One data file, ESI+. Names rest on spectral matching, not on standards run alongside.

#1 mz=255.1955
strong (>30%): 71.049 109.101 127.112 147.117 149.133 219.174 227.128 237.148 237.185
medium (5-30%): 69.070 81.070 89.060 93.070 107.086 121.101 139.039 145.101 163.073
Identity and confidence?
Ion formula C15H27O3+; adduct and structure open. Confidence 1.00. RT 4.0 min.
Annotated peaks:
- 69.070 = C5H9+ loss of C10H18O3
- 71.049 = C4H7O+ loss of C11H20O2
- 81.070 = C6H9+ loss of C9H18O3
- 93.070 = C7H9+ loss of C8H18O3
- 107.086 = C8H11+ loss of C7H16O3
- 109.101 = C8H13+ loss of C7H14O3
- 121.101 = C9H13+ loss of C6H14O3
- 127.112 = C8H15O+ loss of C7H12O2
- 149.133 = C11H17+ loss of C4H10O3
- 219.174 = C15H23O+ loss of 2 H2O
- 237.185 = C15H25O2+ loss of H2O

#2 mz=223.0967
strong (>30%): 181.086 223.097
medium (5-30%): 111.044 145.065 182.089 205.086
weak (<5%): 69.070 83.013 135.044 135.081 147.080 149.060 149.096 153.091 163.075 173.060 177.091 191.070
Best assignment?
Ion formula C12H15O4+; adduct and structure open. Confidence 1.00. RT 4.0 min.
Annotated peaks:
- 111.044 = C6H7O2+ loss of C6H8O2
- 145.065 = C10H9O+ loss of C2H6O3
- 153.091 = C9H13O2+ loss of C3H2O2
- 163.075 = C10H11O2+ loss of C2H4O2
- 177.091 = C11H13O2+ loss of CH2O2
- 181.086 = C10H13O3+ loss of C2H2O
- 205.086 = C12H13O3+ loss of H2O
- 223.097 = precursor

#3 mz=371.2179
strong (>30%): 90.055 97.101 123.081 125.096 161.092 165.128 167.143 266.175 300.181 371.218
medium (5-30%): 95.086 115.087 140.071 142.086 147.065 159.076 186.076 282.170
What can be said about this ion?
Ion formula probably C18H31N2O6+. Another ion of the same compound would help confirm this. Confidence 0.85. RT 4.0 min.
Annotated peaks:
- 90.055 = C3H8NO2+
- 95.086 = C7H11+
- 97.101 = C7H13+
- 115.087 = C5H11N2O+
- 123.081 = C8H11O+
- 125.096 = C8H13O+
- 140.071 = C7H10NO2+
- 142.086 = C7H12NO2+
- 147.065 = C6H11O4+
- 159.076 = C6H11N2O3+
- 161.092 = C6H13N2O3+
- 165.128 = C11H17O+
- 167.143 = C11H19O+
- 186.076 = C8H12NO4+ loss of C10H19NO2
- 266.175 = C15H24NO3+ loss of C3H7NO3
- 282.170 = C15H24NO4+ loss of C3H7NO2
- 300.181 = C15H26NO5+ loss of C3H5NO
- 371.218 = precursor

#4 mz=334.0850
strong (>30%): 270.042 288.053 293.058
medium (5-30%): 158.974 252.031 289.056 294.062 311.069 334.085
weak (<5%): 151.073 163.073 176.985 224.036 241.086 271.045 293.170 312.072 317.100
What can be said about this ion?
No confident match or formula. RT 4.1 min.

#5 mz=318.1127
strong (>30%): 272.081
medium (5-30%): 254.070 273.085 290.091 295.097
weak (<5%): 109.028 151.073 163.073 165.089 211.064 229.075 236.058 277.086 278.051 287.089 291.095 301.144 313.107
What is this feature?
No confident match or formula. RT 4.1 min.

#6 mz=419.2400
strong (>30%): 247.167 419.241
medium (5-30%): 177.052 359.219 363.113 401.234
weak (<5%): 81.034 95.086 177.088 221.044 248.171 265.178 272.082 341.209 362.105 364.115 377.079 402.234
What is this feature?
Likely formula C22H36O6 ([M+Na]+, ion C22H36NaO6+). Confidence 0.92. RT 4.1 min.
Annotated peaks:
- 81.034 = C5H5O+
- 177.052 = C8H10NaO3+
- 247.167 = C14H24NaO2+ loss of C8H12O4
- 359.219 = C20H32NaO4+ loss of C2H4O2
- 419.241 = precursor

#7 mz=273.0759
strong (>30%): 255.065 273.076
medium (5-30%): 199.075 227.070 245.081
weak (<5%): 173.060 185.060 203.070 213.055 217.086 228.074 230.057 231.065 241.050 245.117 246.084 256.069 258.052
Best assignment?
Ion formula C15H13O5+; adduct and structure open. Confidence 1.00. RT 4.2 min.
Annotated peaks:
- 199.075 = C13H11O2+ loss of C2H2O3
- 203.070 = C12H11O3+ loss of C3H2O2
- 227.070 = C14H11O3+ loss of CH2O2
- 231.065 = C13H11O4+ loss of C2H2O
- 245.081 = C14H13O4+ loss of CO
- 255.065 = C15H11O4+ loss of H2O
- 273.076 = precursor

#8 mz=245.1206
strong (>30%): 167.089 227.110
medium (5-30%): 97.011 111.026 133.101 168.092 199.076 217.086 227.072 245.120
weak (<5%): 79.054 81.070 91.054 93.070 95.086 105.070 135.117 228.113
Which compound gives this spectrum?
Ion formula C12H21O3S+; adduct and structure open. Confidence 0.99. RT 4.2 min.
Annotated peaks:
- 93.070 = C7H9+ loss of C5H12O3S
- 97.011 = C5H5S+ loss of C7H16O3
- 111.026 = C6H7S+ loss of C6H14O3
- 133.101 = C10H13+ loss of C2H8O3S
- 167.089 = C10H15S+ loss of C2H6O3
- 227.110 = C12H19O2S+ loss of H2O
- 245.120 = precursor

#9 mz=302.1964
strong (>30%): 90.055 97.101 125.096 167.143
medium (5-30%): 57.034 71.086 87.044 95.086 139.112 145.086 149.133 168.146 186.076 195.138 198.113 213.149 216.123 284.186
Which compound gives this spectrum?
Likely formula C15H27NO5 ([M+H]+, ion C15H28NO5+). Likely class: Carboxylic acids and derivatives. Confidence 0.98. RT 4.2 min.
Annotated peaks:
- 57.034 = C3H5O+
- 71.086 = C5H11+
- 87.044 = C4H7O2+
- 90.055 = C3H8NO2+
- 95.086 = C7H11+
- 97.101 = C7H13+
- 125.096 = C8H13O+ loss of C7H15NO4
- 139.112 = C9H15O+ loss of C6H13NO4
- 145.086 = C7H13O3+ loss of C8H15NO2
- 149.133 = C11H17+ loss of C4H11NO5
- 167.143 = C11H19O+ loss of C4H9NO4
- 186.076 = C8H12NO4+ loss of C7H16O
- 195.138 = C12H19O2+ loss of C3H9NO3
- 198.113 = C10H16NO3+ loss of C5H12O2
- 213.149 = C12H21O3+ loss of C3H7NO2
- 216.123 = C10H18NO4+ loss of C5H10O
- 284.186 = C15H26NO4+ loss of H2O

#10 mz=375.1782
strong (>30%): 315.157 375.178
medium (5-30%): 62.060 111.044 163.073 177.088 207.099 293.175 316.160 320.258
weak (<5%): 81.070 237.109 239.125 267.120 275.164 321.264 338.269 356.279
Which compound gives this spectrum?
Likely formula C19H28O6 ([M+Na]+, ion C19H28NaO6+). Confidence 0.96. RT 4.2 min.
Annotated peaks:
- 111.044 = C6H7O2+
- 163.073 = C8H12NaO2+
- 177.088 = C9H14NaO2+ loss of C10H14O4
- 207.099 = C10H16NaO3+ loss of C9H12O3
- 293.175 = C17H25O4+ loss of C2H3NaO2
- 315.157 = C17H24NaO4+ loss of C2H4O2
- 375.178 = precursor
Ranked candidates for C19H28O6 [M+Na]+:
- CC(=O)OCC12OC3C=C(C)C(O)CC3(C)C1(C)CCC2OC(C)=O 0.08
- C=CC(C)C(=O)C=C(CCC(=C)COC(C)=O)C(C)(O)COC(C)=O 0.03
- not listed 0.89

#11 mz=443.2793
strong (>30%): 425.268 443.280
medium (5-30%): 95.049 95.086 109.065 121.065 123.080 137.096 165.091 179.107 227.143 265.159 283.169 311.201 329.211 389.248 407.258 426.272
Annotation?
Ion formula C27H39O5+; adduct and structure open. Confidence 1.00. RT 4.2 min.
Annotated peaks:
- 95.049 = C6H7O+
- 95.086 = C7H11+
- 109.065 = C7H9O+
- 121.065 = C8H9O+
- 123.080 = C8H11O+
- 137.096 = C9H13O+
- 165.091 = C10H13O2+
- 179.107 = C11H15O2+
- 227.143 = C16H19O+
- 265.159 = C19H21O+ loss of C8H18O4
- 283.169 = C19H23O2+ loss of C8H16O3
- 311.201 = C21H27O2+ loss of C6H12O3
- 329.211 = C21H29O3+ loss of C6H10O2
- 389.248 = C27H33O2+ loss of 3 H2O
- 407.258 = C27H35O3+ loss of 2 H2O
- 425.268 = C27H37O4+ loss of H2O
- 443.280 = precursor

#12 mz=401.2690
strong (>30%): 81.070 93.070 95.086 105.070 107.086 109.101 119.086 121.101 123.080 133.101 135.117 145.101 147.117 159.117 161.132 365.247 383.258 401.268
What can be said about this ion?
Ion formula C25H37O4+; adduct and structure open. Confidence 1.00. RT 4.2 min.
Annotated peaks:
- 81.070 = C6H9+
- 93.070 = C7H9+
- 95.086 = C7H11+
- 105.070 = C8H9+
- 107.086 = C8H11+
- 109.101 = C8H13+
- 119.086 = C9H11+
- 121.101 = C9H13+
- 123.080 = C8H11O+
- 133.101 = C10H13+
- 135.117 = C10H15+
- 145.101 = C11H13+
- 147.117 = C11H15+
- 159.117 = C12H15+
- 161.132 = C12H17+
- 365.247 = C25H33O2+ loss of 2 H2O
- 383.258 = C25H35O3+ loss of H2O
- 401.268 = precursor

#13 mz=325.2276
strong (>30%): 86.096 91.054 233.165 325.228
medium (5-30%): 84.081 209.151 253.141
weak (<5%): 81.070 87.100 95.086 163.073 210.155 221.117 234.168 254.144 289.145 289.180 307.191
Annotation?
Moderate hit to Denatonium, CC[N+](CC)(CC(=O)Nc1c(C)cccc1C)Cc1ccccc1; C21H29N2O as [M]+. The formula is firmer than the structure. Class: Organic acids and derivatives / Carboxylic acids and derivatives. RT 4.2 min.
Annotated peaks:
- 84.081 = C5H10N+
- 86.096 = C5H12N+
- 91.054 = C7H7+
- 233.165 = C14H21N2O+ loss of C7H8
- 325.228 = precursor

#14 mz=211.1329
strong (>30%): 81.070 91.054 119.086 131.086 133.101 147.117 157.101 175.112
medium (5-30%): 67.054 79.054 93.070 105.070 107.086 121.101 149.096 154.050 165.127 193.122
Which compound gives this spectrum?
Ion formula C12H19O3+; adduct and structure open. Confidence 1.00. RT 4.2 min.
Annotated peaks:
- 67.054 = C5H7+ loss of C7H12O3
- 79.054 = C6H7+ loss of C6H12O3
- 81.070 = C6H9+ loss of C6H10O3
- 91.054 = C7H7+ loss of C5H12O3
- 93.070 = C7H9+ loss of C5H10O3
- 105.070 = C8H9+ loss of C4H10O3
- 107.086 = C8H11+ loss of C4H8O3
- 119.086 = C9H11+ loss of C3H8O3
- 121.101 = C9H13+ loss of C3H6O3
- 131.086 = C10H11+ loss of C2H8O3
- 133.101 = C10H13+ loss of C2H6O3
- 147.117 = C11H15+ loss of CH2O2 + H2O
- 149.096 = C10H13O+ loss of C2H6O2
- 157.101 = C12H13+ loss of 3 H2O
- 165.127 = C11H17O+ loss of CH2O2
- 175.112 = C12H15O+ loss of 2 H2O
- 193.122 = C12H17O2+ loss of H2O

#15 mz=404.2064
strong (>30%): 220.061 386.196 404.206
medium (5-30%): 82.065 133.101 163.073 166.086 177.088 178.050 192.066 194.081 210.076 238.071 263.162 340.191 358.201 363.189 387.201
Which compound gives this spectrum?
Likely formula C22H29NO6 ([M+H]+, ion C22H30NO6+). Confidence 0.95. RT 4.2 min.
Annotated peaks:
- 82.065 = C5H8N+
- 133.101 = C10H13+
- 166.086 = C9H12NO2+
- 178.050 = C9H8NO3+
- 192.066 = C10H10NO3+
- 194.081 = C10H12NO3+
- 210.076 = C10H12NO4+ loss of C12H18O2
- 220.061 = C11H10NO4+ loss of C11H20O2
- 238.071 = C11H12NO5+ loss of C11H18O
- 340.191 = C21H26NO3+ loss of CH2O2 + H2O
- 358.201 = C21H28NO4+ loss of CH2O2
- 386.196 = C22H28NO5+ loss of H2O
- 404.206 = precursor

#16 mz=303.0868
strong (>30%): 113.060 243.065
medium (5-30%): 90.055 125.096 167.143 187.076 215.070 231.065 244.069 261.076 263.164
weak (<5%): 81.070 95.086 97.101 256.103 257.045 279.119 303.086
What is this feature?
Ion formula C16H15O6+; adduct and structure open. Confidence 1.00. RT 4.2 min.
Annotated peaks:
- 113.060 = C6H9O2+ loss of C10H6O4
- 187.076 = C12H11O2+ loss of C4H4O4
- 215.070 = C13H11O3+ loss of C3H4O3
- 231.065 = C13H11O4+ loss of C3H4O2
- 243.065 = C14H11O4+ loss of C2H4O2
- 261.076 = C14H13O5+ loss of C2H2O
- 303.086 = precursor

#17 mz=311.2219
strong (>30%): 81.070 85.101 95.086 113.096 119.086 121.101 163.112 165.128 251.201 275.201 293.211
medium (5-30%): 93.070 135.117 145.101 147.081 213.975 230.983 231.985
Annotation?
Ion formula C18H31O4+; adduct and structure open. Confidence 1.00. RT 4.2 min.
Annotated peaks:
- 81.070 = C6H9+
- 85.101 = C6H13+
- 93.070 = C7H9+
- 95.086 = C7H11+
- 113.096 = C7H13O+ loss of C11H18O3
- 119.086 = C9H11+ loss of C9H20O4
- 121.101 = C9H13+ loss of C9H18O4
- 135.117 = C10H15+ loss of C8H16O4
- 145.101 = C11H13+ loss of C7H18O4
- 147.081 = C10H11O+ loss of C8H20O3
- 163.112 = C11H15O+ loss of C7H16O3
- 165.128 = C11H17O+ loss of C7H14O3
- 251.201 = C16H27O2+ loss of C2H4O2
- 275.201 = C18H27O2+ loss of 2 H2O
- 293.211 = C18H29O3+ loss of H2O

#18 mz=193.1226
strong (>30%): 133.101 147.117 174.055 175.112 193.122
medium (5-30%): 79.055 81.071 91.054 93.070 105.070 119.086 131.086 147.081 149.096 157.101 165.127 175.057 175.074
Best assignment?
Ion formula C12H17O2+; adduct and structure open. Confidence 1.00. Possibly an in-source product of scan 14. RT 4.2 min.
Annotated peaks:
- 79.055 = C6H7+ loss of C6H10O2
- 81.071 = C6H9+ loss of C6H8O2
- 91.054 = C7H7+ loss of C5H10O2
- 93.070 = C7H9+ loss of C5H8O2
- 105.070 = C8H9+ loss of C4H8O2
- 119.086 = C9H11+ loss of C3H6O2
- 131.086 = C10H11+ loss of C2H6O2
- 133.101 = C10H13+ loss of C2H4O2
- 147.081 = C10H11O+ loss of C2H6O
- 147.117 = C11H15+ loss of CH2O2
- 149.096 = C10H13O+ loss of C2H4O
- 157.101 = C12H13+ loss of 2 H2O
- 165.127 = C11H17O+ loss of CO
- 175.112 = C12H15O+ loss of H2O
- 193.122 = precursor

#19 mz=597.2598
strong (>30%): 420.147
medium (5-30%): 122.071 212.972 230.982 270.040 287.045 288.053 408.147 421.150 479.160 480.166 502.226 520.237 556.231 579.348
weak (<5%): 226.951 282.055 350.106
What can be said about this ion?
Unassigned. RT 4.3 min.

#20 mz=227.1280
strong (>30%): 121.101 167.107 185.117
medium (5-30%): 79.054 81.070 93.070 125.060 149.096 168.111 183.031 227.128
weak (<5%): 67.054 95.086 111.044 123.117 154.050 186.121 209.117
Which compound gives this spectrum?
Ion formula C12H19O4+; adduct and structure open. Confidence 1.00. RT 4.3 min.
Annotated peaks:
- 67.054 = C5H7+ loss of C7H12O4
- 79.054 = C6H7+ loss of C6H12O4
- 81.070 = C6H9+ loss of C6H10O4
- 93.070 = C7H9+ loss of C5H10O4
- 95.086 = C7H11+ loss of C5H8O4
- 111.044 = C6H7O2+ loss of C6H12O2
- 121.101 = C9H13+ loss of C3H6O4
- 123.117 = C9H15+ loss of C3H4O4
- 125.060 = C7H9O2+ loss of C5H10O2
- 149.096 = C10H13O+ loss of C2H6O3
- 167.107 = C10H15O2+ loss of C2H4O2
- 185.117 = C10H17O3+ loss of C2H2O
- 209.117 = C12H17O3+ loss of H2O
- 227.128 = precursor

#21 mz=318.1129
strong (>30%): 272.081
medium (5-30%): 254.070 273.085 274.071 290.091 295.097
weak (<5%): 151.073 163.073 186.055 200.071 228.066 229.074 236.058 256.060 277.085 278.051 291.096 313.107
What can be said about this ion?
Unassigned. RT 4.3 min.

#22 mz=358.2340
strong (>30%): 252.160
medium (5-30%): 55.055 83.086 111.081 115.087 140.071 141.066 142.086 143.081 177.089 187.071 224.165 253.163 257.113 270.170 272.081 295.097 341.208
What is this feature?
Likely formula C17H28N2O5 ([M+NH4]+, ion C17H32N3O5+). Confidence 0.80. RT 4.3 min.
Annotated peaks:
- 55.055 = C4H7+
- 83.086 = C6H11+
- 111.081 = C7H11O+
- 115.087 = C5H11N2O+
- 140.071 = C7H10NO2+
- 141.066 = C6H9N2O2+
- 142.086 = C7H12NO2+
- 143.081 = C6H11N2O2+
- 187.071 = C7H11N2O4+ loss of C10H21NO
- 224.165 = C13H22NO2+ loss of C4H10N2O3
- 252.160 = C14H22NO3+ loss of C3H10N2O2
- 257.113 = C11H17N2O5+ loss of C6H15N
- 270.170 = C14H24NO4+ loss of C3H8N2O
- 341.208 = C17H29N2O5+ loss of NH3

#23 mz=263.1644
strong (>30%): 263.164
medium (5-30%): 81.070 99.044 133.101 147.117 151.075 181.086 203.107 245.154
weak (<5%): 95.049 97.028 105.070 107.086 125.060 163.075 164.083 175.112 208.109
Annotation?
Ion formula C16H23O3+; adduct and structure open. Confidence 1.00. RT 4.3 min.
Annotated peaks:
- 81.070 = C6H9+ loss of C10H14O3
- 95.049 = C6H7O+ loss of C10H16O2
- 97.028 = C5H5O2+ loss of C11H18O
- 99.044 = C5H7O2+ loss of C11H16O
- 105.070 = C8H9+ loss of C8H14O3
- 107.086 = C8H11+ loss of C8H12O3
- 125.060 = C7H9O2+ loss of C9H14O
- 133.101 = C10H13+ loss of C6H10O3
- 147.117 = C11H15+ loss of C5H8O3
- 151.075 = C9H11O2+ loss of C7H12O
- 163.075 = C10H11O2+ loss of C6H12O
- 164.083 = C10H12O2+•
- 175.112 = C12H15O+ loss of C4H8O2
- 181.086 = C10H13O3+ loss of C6H10
- 203.107 = C13H15O2+ loss of C3H8O
- 208.109 = C12H16O3+•
- 245.154 = C16H21O2+ loss of H2O
- 263.164 = precursor
Ranked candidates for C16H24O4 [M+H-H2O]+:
- CC1CCCC=CC2CC(O)CC2C(O)C=CC(=O)O1 0.28
- not listed 0.72

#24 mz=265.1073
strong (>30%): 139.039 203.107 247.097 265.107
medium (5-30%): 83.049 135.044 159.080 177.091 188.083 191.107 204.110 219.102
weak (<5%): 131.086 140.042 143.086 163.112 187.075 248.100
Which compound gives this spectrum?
Ion formula C14H17O5+; adduct and structure open. Confidence 1.00. RT 4.3 min.
Annotated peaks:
- 83.049 = C5H7O+ loss of C9H10O4
- 131.086 = C10H11+ loss of C4H6O5
- 135.044 = C8H7O2+ loss of C6H10O3
- 139.039 = C7H7O3+ loss of C7H10O2
- 159.080 = C11H11O+ loss of C3H6O4
- 177.091 = C11H13O2+ loss of C3H4O3
- 191.107 = C12H15O2+ loss of C2H2O3
- 203.107 = C13H15O2+ loss of CH2O3
- 219.102 = C13H15O3+ loss of CH2O2
- 247.097 = C14H15O4+ loss of H2O
- 265.107 = precursor

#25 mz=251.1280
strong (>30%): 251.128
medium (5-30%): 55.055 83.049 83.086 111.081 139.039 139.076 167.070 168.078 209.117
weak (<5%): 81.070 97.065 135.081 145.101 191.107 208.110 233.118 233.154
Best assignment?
Likely formula C14H18O4 ([M+H]+, ion C14H19O4+). Confidence 0.93. RT 4.3 min.
Annotated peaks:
- 55.055 = C4H7+ loss of C10H12O4
- 81.070 = C6H9+ loss of C8H10O4
- 83.049 = C5H7O+ loss of C9H12O3
- 83.086 = C6H11+ loss of C8H8O4
- 97.065 = C6H9O+ loss of C8H10O3
- 111.081 = C7H11O+ loss of C7H8O3
- 135.081 = C9H11O+ loss of C5H8O3
- 139.039 = C7H7O3+ loss of C7H12O
- 139.076 = C8H11O2+ loss of C6H8O2
- 145.101 = C11H13+ loss of C3H6O4
- 167.070 = C9H11O3+ loss of C5H8O
- 168.078 = C9H12O3+•
- 191.107 = C12H15O2+ loss of C2H4O2
- 208.110 = C12H16O3+•
- 209.117 = C12H17O3+ loss of C2H2O
- 233.118 = C14H17O3+ loss of H2O
- 251.128 = precursor

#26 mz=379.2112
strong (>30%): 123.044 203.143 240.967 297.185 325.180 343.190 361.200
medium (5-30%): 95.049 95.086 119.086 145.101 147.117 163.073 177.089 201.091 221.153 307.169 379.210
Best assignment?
Likely formula C21H30O6 ([M+H]+, ion C21H31O6+). Confidence 0.93. RT 4.3 min.
Annotated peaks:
- 95.049 = C6H7O+
- 95.086 = C7H11+
- 119.086 = C9H11+
- 123.044 = C7H7O2+
- 145.101 = C11H13+
- 147.117 = C11H15+
- 201.091 = C13H13O2+ loss of C8H18O4
- 203.143 = C14H19O+ loss of C7H12O5
- 221.153 = C14H21O2+ loss of C7H10O4
- 297.185 = C20H25O2+ loss of CH6O4
- 307.169 = C21H23O2+ loss of H8O4
- 325.180 = C21H25O3+ loss of 3 H2O
- 343.190 = C21H27O4+ loss of 2 H2O
- 361.200 = C21H29O5+ loss of H2O
- 379.210 = precursor

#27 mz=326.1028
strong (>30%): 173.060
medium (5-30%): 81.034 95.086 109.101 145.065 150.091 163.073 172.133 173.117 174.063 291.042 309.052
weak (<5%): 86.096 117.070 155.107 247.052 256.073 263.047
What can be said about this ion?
Ion formula C18H16NO5+; adduct and structure open. Confidence 1.00. RT 4.3 min.
Annotated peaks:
- 81.034 = C5H5O+
- 117.070 = C9H9+
- 145.065 = C10H9O+ loss of C8H7NO4
- 173.060 = C11H9O2+ loss of C7H7NO3

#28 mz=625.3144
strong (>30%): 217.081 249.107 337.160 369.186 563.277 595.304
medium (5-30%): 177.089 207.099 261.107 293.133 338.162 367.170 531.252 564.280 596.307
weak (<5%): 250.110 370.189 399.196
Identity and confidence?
Not annotated. RT 4.3 min.

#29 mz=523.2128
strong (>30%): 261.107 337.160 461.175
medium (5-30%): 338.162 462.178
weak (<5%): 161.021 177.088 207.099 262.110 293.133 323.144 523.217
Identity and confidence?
Unknown. RT 4.3 min.

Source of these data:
Source: Alternaria
Instrument: Q Exactive
Preparation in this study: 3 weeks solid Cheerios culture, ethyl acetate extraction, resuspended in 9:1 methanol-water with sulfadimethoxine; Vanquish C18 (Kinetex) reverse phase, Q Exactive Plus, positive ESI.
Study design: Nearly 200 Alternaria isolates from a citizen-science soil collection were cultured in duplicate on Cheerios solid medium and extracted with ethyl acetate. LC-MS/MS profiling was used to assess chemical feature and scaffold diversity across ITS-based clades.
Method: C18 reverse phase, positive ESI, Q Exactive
Material: fungal culture extract
Time: 3 weeks
Extract: ethyl acetate
Project: Chemical and Genetic Fungal Diversity
